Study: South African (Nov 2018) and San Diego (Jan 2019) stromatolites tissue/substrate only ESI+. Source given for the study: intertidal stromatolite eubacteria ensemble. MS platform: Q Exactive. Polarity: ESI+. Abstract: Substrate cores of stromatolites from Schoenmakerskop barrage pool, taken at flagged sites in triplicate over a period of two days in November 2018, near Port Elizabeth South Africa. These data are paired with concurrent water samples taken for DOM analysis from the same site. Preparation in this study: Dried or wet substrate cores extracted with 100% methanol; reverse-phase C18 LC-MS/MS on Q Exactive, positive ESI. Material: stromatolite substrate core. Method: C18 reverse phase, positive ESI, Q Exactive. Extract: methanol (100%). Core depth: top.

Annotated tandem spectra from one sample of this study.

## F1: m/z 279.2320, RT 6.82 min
medium (5-25%): 80.9480; 85.1013 [C6H13+]; 93.0699 [C7H9+]; 97.1010 [C7H13+]; 107.0855 [C8H11+]; 113.0961 [C7H13O+]; 121.1014 [C9H13+]; 123.1169 [C9H15+]; 133.1011 [C10H13+]; 135.1166 [C10H15+] | strong (above 25% of base peak): 81.0700 [C6H9+]; 95.0855 [C7H11+]; 109.1011 [C8H13+]; 279.2315 [C18H31O2+ (precursor)]
ID: Composition C18H31O2+; not identified further. Likely class: Fatty Acyls.

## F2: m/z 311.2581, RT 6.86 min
medium (5-25%): 79.0544 [C6H7+]; 93.0699 [C7H9+]; 107.0855 [C8H11+]; 123.1167 [C9H15+]; 125.0960 [C8H13O+]; 135.1167 [C10H15+]; 251.2368 [C17H31O+]; 261.2212 [C18H29O+] | strong (above 25% of base peak): 81.0700 [C6H9+]; 95.0855 [C7H11+]; 109.1012 [C8H13+]; 121.1011 [C9H13+]; 139.1116 [C9H15O+]; 279.2317 [C18H31O2+]
ID: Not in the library, but it fragments like FA 18:2;O offset by +14.0157 = +CH2. Formula C19H34O3, [M+H]+. Suggests one more CH2 (methylated form or homolog). Treat the relationship as a lead only.

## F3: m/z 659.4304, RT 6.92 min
medium (5-25%): 105.0698 [C8H9+]; 107.0854 [C8H11+]; 119.0854 [C9H11+]; 121.1011 [C9H13+]; 133.1010 [C10H13+]; 135.0802 [C9H11O+]; 143.0854 [C11H11+]; 145.1010 [C11H13+]; 147.0802 [C10H11O+]; 149.0960 [C10H13O+]; 157.1011 [C12H13+]; 161.0959 [C11H13O+]; 171.1166 [C13H15+] | strong (above 25% of base peak): 109.1011 [C8H13+]
ID: Putatively Fucoxanthin (C42H58O6, [M+H]+): CC(=O)OC1CC(C)(C)C(=C=CC(C)=CC=CC(C)=CC=CC=C(C)C=CC=C(C)C(=O)CC23OC2(C)CC(O)CC3(C)C)C(C)(O)C1. Class: Prenol lipids.

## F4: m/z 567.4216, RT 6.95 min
weak (below 5%): 95.0855 [C7H11+]; 121.1008 [C9H13+]; 171.1165 [C13H15+]; 175.1482 [C13H19+] | medium (5-25%): 93.0699 [C7H9+]; 105.0699 [C8H9+]; 107.0854 [C8H11+]; 109.1010 [C8H13+]; 119.0855 [C9H11+]; 133.1010 [C10H13+]; 145.1010 [C11H13+]; 157.1012 [C12H13+]; 159.1166 [C12H15+] | strong (above 25% of base peak): 567.4225 [C40H55O2+ (precursor)]
ID: C40H55O2+; most likely C40H54O2 as [M+H]+. No structure assigned. Likely class: Prenol lipids.
Possible structures for C40H54O2 [M+H]+ (probability): 11% Diatoxanthin, CC(C#CC1=C(C)CC(O)CC1(C)C)=CC=CC(C)=CC=CC=C(C)C=CC=C(C)C=CC1=C(C)CC(O)CC1(C)C; 89% something else

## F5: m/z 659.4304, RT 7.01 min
medium (5-25%): 105.0699 [C8H9+]; 107.0854 [C8H11+]; 119.0855 [C9H11+]; 121.1011 [C9H13+]; 135.0804 [C9H11O+]; 143.0854 [C11H11+]; 145.1010 [C11H13+]; 147.0804 [C10H11O+]; 149.0961 [C10H13O+]; 157.1011 [C12H13+]; 159.0804 [C11H11O+]; 161.0960 [C11H13O+]; 213.1270 [C15H17O+] | strong (above 25% of base peak): 109.1012 [C8H13+]
ID: Fucoxanthin, C42H58O6, [M+H]+, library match (level 2). SMILES CC(=O)OC1CC(C)(C)C(=C=CC(C)=CC=CC(C)=CC=CC=C(C)C=CC=C(C)C(=O)CC23OC2(C)CC(O)CC3(C)C)C(C)(O)C1. Compound class: Lipids and lipid-like molecules > Prenol lipids.

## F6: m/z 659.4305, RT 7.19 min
medium (5-25%): 105.0699 [C8H9+]; 107.0854 [C8H11+]; 119.0854 [C9H11+]; 121.1011 [C9H13+]; 135.0805 [C9H11O+]; 145.1009 [C11H13+]; 147.0798 [C10H11O+]; 149.0961 [C10H13O+]; 157.1012 [C12H13+]; 159.0802 [C11H11O+]; 161.0963 [C11H13O+]; 173.1322 [C13H17+]; 197.1321 [C15H17+] | strong (above 25% of base peak): 109.1012 [C8H13+]
ID: Level 3: C42H58O6 | [M+H]+ | Fucoxanthin or isomer | CC(=O)OC1CC(C)(C)C(=C=CC(C)=CC=CC(C)=CC=CC=C(C)C=CC=C(C)C(=O)CC23OC2(C)CC(O)CC3(C)C)C(C)(O)C1. Belongs to Lipids and lipid-like molecules > Prenol lipids.

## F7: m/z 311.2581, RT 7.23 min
medium (5-25%): 123.1168 [C9H15+]; 135.1167 [C10H15+]; 149.1324 [C11H17+]; 167.1430 [C11H19O+]; 251.2368 [C17H31O+]; 261.2210 [C18H29O+] | strong (above 25% of base peak): 81.0700 [C6H9+]; 93.0699 [C7H9+]; 95.0855 [C7H11+]; 107.0855 [C8H11+]; 109.1012 [C8H13+]; 121.1011 [C9H13+]; 139.1116 [C9H15O+]; 279.2318 [C18H31O2+]
ID: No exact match. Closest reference: FA 18:2;O ([M+H]+ 297.2424), shifted by +14.0157 (+CH2). Formula C19H34O3, [M+H]+. The link is tentative.

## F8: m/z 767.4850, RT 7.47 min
weak (below 5%): 93.0698; 95.0854; 105.0699 [C8H9+]; 121.1009; 157.1014; 159.1166 [C12H15+]; 171.1165 | medium (5-25%): 107.0856 [C8H11+]; 119.0860 [C9H11+]; 133.1011 [C10H13+]; 145.1011 [C11H13+]; 589.4015 [C40H54NaO2+]; 767.4833 [C47H68NaO7+ (precursor)] | strong (above 25% of base peak): 201.0731 [C7H14NaO5+]
ID: C47H68NaO7+; most likely C47H68O7 as [M+Na]+. No structure assigned. Likely class: Prenol lipids.

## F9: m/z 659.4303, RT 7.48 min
medium (5-25%): 119.0854 [C9H11+]; 131.0857 [C10H11+]; 133.1012 [C10H13+]; 137.0964 [C9H13O+]; 145.1012 [C11H13+]; 147.0802 [C10H11O+]; 149.0961 [C10H13O+]; 157.1012 [C12H13+]; 161.0963 [C11H13O+]; 171.1173 [C13H15+]; 195.1170 [C15H15+]; 213.1271 [C15H17O+]; 659.4388 | strong (above 25% of base peak): 109.1011 [C8H13+]
ID: [M+H]+ of C42H58O6. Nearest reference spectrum Fucoxanthin, CC(=O)OC1CC(C)(C)C(=C=CC(C)=CC=CC(C)=CC=CC=C(C)C=CC=C(C)C(=O)CC23OC2(C)CC(O)CC3(C)C)C(C)(O)C1; the fit is partial, so an isomer is as likely. (Lipids and lipid-like molecules > Prenol lipids)

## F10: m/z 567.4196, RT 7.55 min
strong (above 25% of base peak): 81.0700 [C6H9+]; 93.0699 [C7H9+]; 95.0855 [C7H11+]; 105.0698 [C8H9+]; 107.0855 [C8H11+]; 119.0855 [C9H11+]; 121.1011 [C9H13+]; 131.0854 [C10H11+]; 133.1011 [C10H13+]; 145.1011 [C11H13+]; 157.1011 [C12H13+]; 159.1168 [C12H15+]; 171.1167 [C13H15+]; 175.1480 [C13H19+]
ID: Composition C40H55O2+; not identified further. Likely class: Prenol lipids.

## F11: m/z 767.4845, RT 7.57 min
weak (below 5%): 95.0855 [C7H11+]; 109.1013 [C8H13+]; 171.1170 [C13H15+] | medium (5-25%): 93.0698 [C7H9+]; 105.0700 [C8H9+]; 107.0856 [C8H11+]; 119.0854 [C9H11+]; 133.1010 [C10H13+]; 145.1010 [C11H13+]; 157.1012 [C12H13+]; 159.1169 [C12H15+] | strong (above 25% of base peak): 201.0731 [C7H14NaO5+]; 589.4015 [C40H54NaO2+]; 767.4813 [C47H68NaO7+ (precursor)]
ID: C47H68NaO7+; most likely C47H68O7 as [M+Na]+. No structure assigned. Likely class: Prenol lipids.

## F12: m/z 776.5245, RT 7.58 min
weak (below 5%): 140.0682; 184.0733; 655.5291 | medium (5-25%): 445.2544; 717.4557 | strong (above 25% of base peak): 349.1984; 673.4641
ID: Unassigned.

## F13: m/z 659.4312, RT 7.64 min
medium (5-25%): 107.0857 [C8H11+]; 119.0854 [C9H11+]; 121.1010 [C9H13+]; 131.0855 [C10H11+]; 135.0804 [C9H11O+]; 143.0854 [C11H11+]; 145.1010 [C11H13+]; 147.0803 [C10H11O+]; 149.0961 [C10H13O+]; 157.1011 [C12H13+]; 171.1166 [C13H15+]; 195.1165 [C15H15+]; 251.1793 [C19H23+] | strong (above 25% of base peak): 109.1011 [C8H13+]
ID: Neutral formula C42H58O6 ([M+H]+); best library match Fucoxanthin, SMILES CC(=O)OC1CC(C)(C)C(=C=CC(C)=CC=CC(C)=CC=CC=C(C)C=CC=C(C)C(=O)CC23OC2(C)CC(O)CC3(C)C)C(C)(O)C1. Class: Lipids and lipid-like molecules / Prenol lipids.

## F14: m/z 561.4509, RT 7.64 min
medium (5-25%): 79.0546 [C6H7+]; 81.0701 [C6H9+]; 83.0858 [C6H11+]; 93.0698 [C7H9+]; 95.0855 [C7H11+]; 107.0855 [C8H11+]; 109.1013 [C8H13+]; 119.0857 [C9H11+]; 121.1011 [C9H13+]; 147.1164 [C11H15+]; 175.1481 [C13H19+]; 469.4011; 543.4415 [C35H59O4+] | strong (above 25% of base peak): 561.4514 [C35H61O5+ (precursor)]
ID: Formula only (level 4): ion C35H61O5+; adduct uncertain.

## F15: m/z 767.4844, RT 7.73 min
medium (5-25%): 95.0856 [C7H11+]; 107.0855 [C8H11+]; 119.0854 [C9H11+]; 121.1011 [C9H13+]; 133.1010 [C10H13+]; 135.1165 [C10H15+]; 145.1011 [C11H13+]; 157.1011 [C12H13+]; 159.1168 [C12H15+]; 171.1168 [C13H15+]; 236.1492 | strong (above 25% of base peak): 201.0731 [C7H14NaO5+]; 589.4022 [C40H54NaO2+]; 767.4838 [C47H68NaO7+ (precursor)]
ID: C47H68NaO7+; most likely C47H68O7 as [M+Na]+. No structure assigned. Likely class: Prenol lipids.

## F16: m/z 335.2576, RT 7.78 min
weak (below 5%): 121.1013 [C9H13+]; 137.0959 [C9H13O+]; 279.1948 [C17H27O3+]; 317.2476 [C21H33O2+] | medium (5-25%): 81.0699 [C6H9+]; 95.0856 [C7H11+]; 109.0647 [C7H9O+]; 123.0802 [C8H11O+]; 139.1114 [C9H15O+]; 165.1272 [C11H17O+]; 179.1428 [C12H19O+]; 303.2304 | strong (above 25% of base peak): 151.1117 [C10H15O+]; 335.2578 [C21H35O3+ (precursor)]
ID: C21H35O3+; most likely C21H34O3 as [M+H]+. No structure assigned.
Possible structures for C21H34O3 [M+H]+ (probability): 16% CCCc1oc(C=CCCCCCCCCC(=O)OC)c(C)c1C (in silico); 3% COC(=O)CC(C)CCC1(C)C2=C(CCC1C)C(C)(C)C(=O)CC2; 81% something else

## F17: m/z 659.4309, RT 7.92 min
medium (5-25%): 105.0699 [C8H9+]; 107.0856 [C8H11+]; 119.0855 [C9H11+]; 133.1012 [C10H13+]; 135.0803 [C9H11O+]; 145.1012 [C11H13+]; 147.0804 [C10H11O+]; 149.0963 [C10H13O+]; 157.1013 [C12H13+]; 159.0808 [C11H11O+]; 161.0962 [C11H13O+]; 171.1168 [C13H15+]; 213.1271 [C15H17O+] | strong (above 25% of base peak): 109.1012 [C8H13+]
ID: Neutral formula C42H58O6 ([M+H]+); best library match Fucoxanthin, SMILES CC(=O)OC1CC(C)(C)C(=C=CC(C)=CC=CC(C)=CC=CC=C(C)C=CC=C(C)C(=O)CC23OC2(C)CC(O)CC3(C)C)C(C)(O)C1. (Prenol lipids)

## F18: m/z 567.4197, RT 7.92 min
strong (above 25% of base peak): 81.0700 [C6H9+]; 93.0698 [C7H9+]; 105.0699 [C8H9+]; 107.0856 [C8H11+]; 119.0856 [C9H11+]; 121.1013 [C9H13+]; 133.1012 [C10H13+]; 135.1168 [C10H15+]; 145.1011 [C11H13+]; 157.1007 [C12H13+]; 159.1169 [C12H15+]; 171.1169 [C13H15+]; 175.1480 [C13H19+]; 183.1169 [C14H15+]
ID: Composition C40H55O2+; not identified further. Likely class: Prenol lipids.

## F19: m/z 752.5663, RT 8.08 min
weak (below 5%): 137.0961; 162.1125; 289.2151 [C19H29O2+]; 428.3363 [C24H46NO5+]; 506.3451 | medium (5-25%): 100.1120 [C6H14N+]; 144.1015 [C7H14NO2+]; 236.1485 [C10H22NO5+]; 446.3477 [C24H48NO6+]; 524.3564 [C29H50NO7+] | strong (above 25% of base peak): 734.5567 [C43H76NO8+]; 752.5638 [C43H78NO9+ (precursor)]
ID: Formula only (level 4): C43H77NO9, [M+H]+.

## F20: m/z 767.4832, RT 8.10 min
medium (5-25%): 93.0700 [C7H9+]; 95.0856 [C7H11+]; 107.0855 [C8H11+]; 119.0859 [C9H11+]; 121.1010 [C9H13+]; 133.1012 [C10H13+]; 145.1010 [C11H13+]; 157.1015 [C12H13+]; 159.1167 [C12H15+]; 171.1170 [C13H15+]; 236.1496 | strong (above 25% of base peak): 201.0732 [C7H14NaO5+]; 589.4019 [C40H54NaO2+]; 767.4839 [C47H68NaO7+ (precursor)]
ID: C47H68NaO7+; most likely C47H68O7 as [M+Na]+. No structure assigned. Likely class: Prenol lipids.

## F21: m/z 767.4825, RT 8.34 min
medium (5-25%): 93.0699 [C7H9+]; 105.0696 [C8H9+]; 107.0855 [C8H11+]; 119.0853 [C9H11+]; 133.1010 [C10H13+]; 145.1010 [C11H13+]; 157.1011 [C12H13+]; 159.1171 [C12H15+]; 171.1166 [C13H15+]; 236.1492; 749.5757 | strong (above 25% of base peak): 201.0731 [C7H14NaO5+]; 589.4002 [C40H54NaO2+]; 767.4837 [C47H68NaO7+ (precursor)]
ID: C47H68NaO7+; most likely C47H68O7 as [M+Na]+. No structure assigned. Likely class: Prenol lipids.

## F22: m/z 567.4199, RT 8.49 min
strong (above 25% of base peak): 93.0699 [C7H9+]; 95.0857 [C7H11+]; 105.0699 [C8H9+]; 107.0855 [C8H11+]; 109.1010 [C8H13+]; 119.0855 [C9H11+]; 121.1012 [C9H13+]; 133.1011 [C10H13+]; 145.1011 [C11H13+]; 157.1015 [C12H13+]; 159.1168 [C12H15+]; 171.1167 [C13H15+]; 175.1482 [C13H19+]; 209.1328 [C16H17+]
ID: Composition C40H55O2+; not identified further. Likely class: Prenol lipids.

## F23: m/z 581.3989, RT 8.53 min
medium (5-25%): 93.0700 [C7H9+]; 105.0700 [C8H9+]; 119.0855 [C9H11+]; 121.1012 [C9H13+]; 133.1013 [C10H13+]; 145.1011 [C11H13+]; 157.1016 [C12H13+]; 159.1167 [C12H15+]; 185.1321 [C14H17+]; 201.1265 [C14H17O+]; 215.1422 [C15H19O+] | strong (above 25% of base peak): 133.0647 [C9H9O+]; 173.1324 [C13H17+]; 203.1429 [C14H19O+]
ID: C40H53O3+; most likely C40H52O3 as [M+H]+. No structure assigned. Likely class: Prenol lipids.
Possible structures for C40H52O3 [M+H]+ (probability): 15% Phoenicoxanthin, CC(C=CC=C(C)C=CC1=C(C)C(=O)CCC1(C)C)=CC=CC=C(C)C=CC=C(C)C=CC1=C(C)C(=O)C(O)CC1(C)C; 85% something else

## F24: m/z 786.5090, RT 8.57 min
medium (5-25%): 79.0545 [C6H7+]; 81.0700 [C6H9+]; 119.0856 [C9H11+]; 159.1165 [C12H15+]; 201.1631 [C15H21+]; 359.2583 [C23H35O3+]; 699.5559 | strong (above 25% of base peak): 91.0542 [C7H7+]; 93.0698 [C7H9+]; 105.0700 [C8H9+]; 131.0855 [C10H11+]; 133.1008 [C10H13+]; 184.0731 [C5H15NO4P+]; 305.2112 [C19H29O3+]
ID: Level 4: C45H73NO8P+.

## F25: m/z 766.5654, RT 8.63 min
weak (below 5%): 81.0697; 100.1120 [C6H14N+]; 162.1125; 275.2372; 446.3504; 482.3858; 538.3749 | medium (5-25%): 144.1022 [C7H14NO2+]; 303.2320 [C20H31O2+]; 484.3996 [C28H54NO5+]; 500.3925 [C28H54NO6+]; 502.4101 [C28H56NO6+] | strong (above 25% of base peak): 236.1491 [C10H22NO5+]; 748.5719
ID: Level 3: DGTS 37:8 | C47H75NO7 | [M+H]+.

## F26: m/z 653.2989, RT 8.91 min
weak (below 5%): 421.2386; 507.2733; 561.2495 [C34H33N4O4+]; 566.2889 [C36H40NO5+] | medium (5-25%): 465.2295 [C29H29N4O2+]; 479.2425; 480.2538 [C32H34NO3+]; 551.2664 [C33H35N4O4+]; 594.2827; 621.2695 [C36H37N4O6+] | strong (above 25% of base peak): 503.2443; 535.2715 [C33H35N4O3+]; 579.2605 [C34H35N4O5+]; 653.2974 [C37H41N4O7+ (precursor)]
ID: C37H41N4O7+; most likely C37H40N4O7 as [M+H]+. No structure assigned. Likely class: Tetrapyrroles and derivatives.
Possible structures for C37H40N4O7 [M+H]+ (probability): 27% C=Cc1c(C)c2cc3nc(c4c5nc(cc6[nH]c(cc1[nH]2)c(C)c6CC)C(C)=C5C(=O)OC4(OC)C(=O)OC)C(CCC(=O)OC)C3C; 24% C=Cc1c2[nH]c(c1C)C=C1N=C(C(=C(O)C(=O)OC)C3=NC(=CC4=NC(=C2)C(C)=C4CC)C(C)=C3C(=O)OC)C(CCC(=O)OC)C1C; 3% CCC1=C(C=O)c2cc3[nH]c(cc4nc(c5c6[nH]c(cc1n2)c(C)c6C(=O)C5(OC)C(=O)OC)C(CCC(=O)OC)C4C)c(C)c3CC (in silico); 46% something else

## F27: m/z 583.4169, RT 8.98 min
medium (5-25%): 81.0701 [C6H9+]; 95.0854 [C7H11+]; 105.0698 [C8H9+]; 119.0854 [C9H11+]; 121.1012 [C9H13+]; 127.1116 [C8H15O+]; 145.1015 [C11H13+]; 157.1009 [C12H13+]; 169.1008 [C13H13+]; 171.1169 [C13H15+]; 203.1435 [C14H19O+]; 209.1323 [C16H17+] | strong (above 25% of base peak): 109.1012 [C8H13+]; 133.0649 [C9H9O+]
ID: Composition C40H55O3+; not identified further. Likely class: Prenol lipids.

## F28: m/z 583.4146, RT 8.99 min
weak (below 5%): 81.0700 [C6H9+]; 93.0700; 95.0857 [C7H11+]; 107.0856; 121.1011 [C9H13+]; 147.1168 [C11H15+] | medium (5-25%): 119.0854 [C9H11+]; 127.1120 [C8H15O+]; 133.0648 [C9H9O+]; 145.1014 [C11H13+]; 157.1014 [C12H13+]; 203.1434 [C14H19O+]; 209.1319 [C16H17+] | strong (above 25% of base peak): 109.1012 [C8H13+]
ID: Composition C40H55O3+; not identified further. Likely class: Prenol lipids.

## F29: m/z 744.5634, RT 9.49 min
medium (5-25%): 81.0700 [C6H9+]; 83.0855 [C6H11+]; 95.0855 [C7H11+]; 97.1012 [C7H13+]; 109.1012 [C8H13+]; 121.1013 [C9H13+]; 184.0732 [C9H12O4+•]; 244.2269 [C14H30NO2+]; 324.3259 [C21H42NO+]; 532.5084 [C35H66NO2+]; 568.5300 [C35H70NO4+]; 603.5336 [C39H71O4+] | strong (above 25% of base peak): 306.3159 [C21H40N+]; 550.5184 [C35H68NO3+]
ID: C41H78NO10+; most likely C41H77NO10 as [M+H]+. No structure assigned. Likely class: Sphingolipids.
Possible structures for C41H77NO10 [M+H]+ (probability): 50% CCCCCCCCCCCCC(O)C(=O)NC(COC1OC(C(=O)O)C(O)C(O)C1O)C(O)CCCCCCCCCC1CC1CCCCCC; 50% something else

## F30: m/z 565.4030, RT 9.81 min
medium (5-25%): 95.0857 [C7H11+]; 105.0699 [C8H9+]; 119.0856 [C9H11+]; 133.1013 [C10H13+]; 135.1168; 139.1116 [C9H15O+]; 145.1011 [C11H13+]; 147.1170 [C11H15+]; 157.1012 [C12H13+]; 171.1170 [C13H15+]; 185.1322 [C14H17+]; 197.1322 [C15H17+] | strong (above 25% of base peak): 133.0648 [C9H9O+]; 203.1430 [C14H19O+]
ID: Canthaxanthin (Euglenanone), C40H52O2, [M+H]+, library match (level 2). SMILES C(=CC=C(C)C=CC1=C(C)C(=O)CCC1(C)C)C(C)=CC=CC=C(C)C=CC=C(C)C=CC1=C(C)C(=O)CCC1(C)C. Belongs to Prenol lipids.
